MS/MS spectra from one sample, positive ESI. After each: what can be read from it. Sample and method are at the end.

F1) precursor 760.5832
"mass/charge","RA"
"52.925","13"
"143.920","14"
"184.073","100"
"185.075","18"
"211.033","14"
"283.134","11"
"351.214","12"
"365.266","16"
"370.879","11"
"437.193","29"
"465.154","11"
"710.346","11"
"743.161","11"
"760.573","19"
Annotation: Fragments are those of a phosphatidylcholine. Mass fits PC 34:1, C42H82NO8P, as [M+H]+. Only the total of carbons and double bonds is known. Retention 5.5 min.
Annotated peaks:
365.266: C22H37O4+
351.214: C20H31O5+
184.073: C5H15NO4P+

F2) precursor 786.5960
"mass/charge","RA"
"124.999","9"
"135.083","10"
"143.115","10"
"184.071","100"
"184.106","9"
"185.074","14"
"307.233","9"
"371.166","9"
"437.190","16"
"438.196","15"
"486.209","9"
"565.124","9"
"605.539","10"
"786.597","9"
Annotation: [M+H]+ of PC 36:2, C44H84NO8P (rule-based lipid annotation). Retention 5.8 min.
Annotated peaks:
786.597: C44H85NO8P+ precursor
124.999: C2H6O4P+

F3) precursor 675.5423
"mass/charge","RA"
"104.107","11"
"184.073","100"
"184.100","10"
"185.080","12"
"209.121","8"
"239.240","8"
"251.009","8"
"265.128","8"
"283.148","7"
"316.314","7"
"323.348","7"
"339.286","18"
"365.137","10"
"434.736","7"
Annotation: sphingomyelin; SM 32:1;O2; C37H75N2O6P; [M+H]+. Only the total of carbons and double bonds is known. Retention 6.1 min.
Annotated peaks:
184.100: C12H12N2+•
184.073: C5H15NO4P+
104.107: C5H14NO+

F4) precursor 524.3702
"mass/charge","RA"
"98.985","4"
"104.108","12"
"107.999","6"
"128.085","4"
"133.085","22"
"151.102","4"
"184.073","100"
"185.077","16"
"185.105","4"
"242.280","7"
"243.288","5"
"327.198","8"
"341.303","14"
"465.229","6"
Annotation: [M+H]+ of LPC 18:0, C26H54NO7P (rule-based lipid annotation). The spectrum gives chain length, not branching or attachment site. Retention 6.7 min.
Annotated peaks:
341.303: C21H41O3+ loss of C5H14NO4P
184.073: C5H15NO4P+
104.108: C5H14NO+

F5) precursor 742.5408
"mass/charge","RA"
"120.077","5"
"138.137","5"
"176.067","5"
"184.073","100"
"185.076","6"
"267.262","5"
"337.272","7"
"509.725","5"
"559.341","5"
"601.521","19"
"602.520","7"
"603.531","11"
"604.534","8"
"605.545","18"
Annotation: The ion is C41H77NO8P+. Class: Glycerophospholipids. Estimated probability 0.95. Retention 7.3 min.
Annotated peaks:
603.531: C39H71O4+ loss of C2H6NO4P
601.521: C39H69O4+ loss of C2H8NO4P
559.341: C29H52O8P+ loss of C12H25N
337.272: C21H37O3+
184.073: C5H15NO4P+

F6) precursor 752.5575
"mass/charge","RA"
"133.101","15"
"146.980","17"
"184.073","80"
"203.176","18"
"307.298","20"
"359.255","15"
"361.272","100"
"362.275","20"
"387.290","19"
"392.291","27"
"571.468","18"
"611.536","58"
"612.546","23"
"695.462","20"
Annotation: The ion is C43H79NO7P+. Class: Glycerophospholipids. Estimated probability 0.99. Retention 8.9 min.
Annotated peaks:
612.546: C37H75NO3P+ loss of C6H4O4
611.536: C41H71O3+ loss of C2H8NO4P
571.468: C37H63O4+ loss of C6H16NO3P
392.291: C20H43NO4P+
387.290: C25H39O3+
361.272: C23H37O3+
359.255: C23H35O3+
307.298: C21H39O+
184.073: C5H15NO4P+
133.101: C10H13+

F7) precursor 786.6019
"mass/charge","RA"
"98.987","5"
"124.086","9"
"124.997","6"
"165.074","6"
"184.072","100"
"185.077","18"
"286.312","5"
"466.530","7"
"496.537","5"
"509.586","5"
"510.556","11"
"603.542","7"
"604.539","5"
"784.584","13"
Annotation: phosphatidylcholine; PC 36:2; C44H84NO8P; [M+H]+. Retention 11.5 min.
Annotated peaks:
604.539: C35H75NO4P+ loss of C9H10O4
286.312: C18H40NO+
184.072: C9H12O4+•

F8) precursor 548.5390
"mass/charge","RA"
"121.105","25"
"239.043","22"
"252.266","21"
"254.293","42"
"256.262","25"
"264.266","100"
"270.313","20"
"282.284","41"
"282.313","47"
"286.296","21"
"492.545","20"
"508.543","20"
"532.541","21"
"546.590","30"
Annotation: Fragments are those of a ceramide. Mass fits Cer 18:1;O2/18:0, C36H71NO3, as [M+H-H2O]+. Double-bond positions are not determined. Retention 12.1 min.
Annotated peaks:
282.313: C19H40N+
256.262: C16H34NO+

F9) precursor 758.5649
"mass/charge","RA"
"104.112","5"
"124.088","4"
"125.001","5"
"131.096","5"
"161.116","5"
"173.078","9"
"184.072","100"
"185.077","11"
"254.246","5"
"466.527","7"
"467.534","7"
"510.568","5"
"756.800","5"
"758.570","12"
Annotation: Level 3: PC 34:2 | C42H80NO8P | [M+H]+. Retention 12.1 min.
Annotated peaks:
758.570: C42H81NO8P+ precursor
254.246: C16H32NO+
184.072: C5H15NO4P+
161.116: C8H17O3+

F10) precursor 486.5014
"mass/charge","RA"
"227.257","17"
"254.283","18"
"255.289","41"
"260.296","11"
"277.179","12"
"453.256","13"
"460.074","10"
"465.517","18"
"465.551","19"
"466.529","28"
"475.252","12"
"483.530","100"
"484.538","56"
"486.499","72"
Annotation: No annotation. Retention 12.6 min.

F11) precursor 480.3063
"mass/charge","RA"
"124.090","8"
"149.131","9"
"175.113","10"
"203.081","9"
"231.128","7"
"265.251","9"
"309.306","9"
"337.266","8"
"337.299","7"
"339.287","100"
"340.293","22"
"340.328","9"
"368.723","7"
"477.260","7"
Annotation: [M+H]+ of LPE 18:1, C23H46NO7P (rule-based lipid annotation). Retention 13.2 min.
Annotated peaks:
339.287: C21H39O3+ loss of C2H8NO4P
265.251: C18H33O+

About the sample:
Organism listed for the study: Pseudomonas aeruginosa group
Instrument: maXis
Sample metadata: health: cystic fibrosis; material: sputum (uncultured)
Dataset: WinCF pH Experiments
Accession: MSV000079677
